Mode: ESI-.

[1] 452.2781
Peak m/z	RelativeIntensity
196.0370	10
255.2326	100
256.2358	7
LPE 16:0, C21H44NO7P, [M-H]-; lysophosphatidylethanolamine by its class-specific fragments. Branching and the place of the chain on the backbone are not determined. tR 1.3 min. Collision energy 30.
Annotated peaks: m/z 196.0370 C5H11NO5P-; m/z 255.2326 C16H31O2-

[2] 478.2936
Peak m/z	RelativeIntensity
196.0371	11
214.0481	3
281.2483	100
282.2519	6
Lipid: LPE 18:1 (C23H46NO7P, [M-H]-). tR 1.3 min. Collision energy 30.
Annotated peaks: m/z 196.0371 C5H11NO5P-; m/z 281.2483 C18H33O2-

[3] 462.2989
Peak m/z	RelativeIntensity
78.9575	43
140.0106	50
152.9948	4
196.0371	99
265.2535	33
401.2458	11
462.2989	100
Ion formula C23H45NO6P-; adduct and structure open. Likely class: Glycerophospholipids. Confidence 0.99. tR 1.3 min. Collision energy 30.
Annotated peaks: m/z 196.0371 C5H11NO5P-; m/z 265.2535 C18H33O-; m/z 401.2458 C21H38O5P-; m/z 462.2989 C23H45NO6P- (precursor)

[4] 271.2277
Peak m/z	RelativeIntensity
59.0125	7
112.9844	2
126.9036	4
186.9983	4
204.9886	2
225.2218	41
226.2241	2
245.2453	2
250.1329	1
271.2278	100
Ion formula C16H31O3-; adduct and structure open. Likely class: Fatty Acyls. Confidence 0.98. tR 1.4 min. Collision energy 30.
Annotated peaks: m/z 225.2218 C15H29O-; m/z 271.2278 C16H31O3- (precursor)

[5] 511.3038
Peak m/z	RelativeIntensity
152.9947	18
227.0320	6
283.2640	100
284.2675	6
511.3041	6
Level 3: LPG 18:0 | C24H49O9P | [M-H]-. The spectrum gives chain length, not branching or attachment site. tR 1.4 min. Collision energy 30.
Annotated peaks: m/z 152.9947 C3H6O5P-; m/z 227.0320 C6H12O7P-; m/z 283.2640 C18H35O2-; m/z 511.3041 C24H48O9P- (precursor)

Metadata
Species: Homo sapiens
Mass spectrometer: Thermo LTQ XL
Preparation in this study: Tissue homogenized in 80% methanol, then dichloromethane/methanol (3:1) for lipids; dried extract. UPLC on C18 (50 x 2.1 mm, 1.7 um) with HRMS on Thermo LTQ XL, positive and negative modes.
Method: reversed phase C18 UPLC, LTQ XL
Material: lung tissue
Run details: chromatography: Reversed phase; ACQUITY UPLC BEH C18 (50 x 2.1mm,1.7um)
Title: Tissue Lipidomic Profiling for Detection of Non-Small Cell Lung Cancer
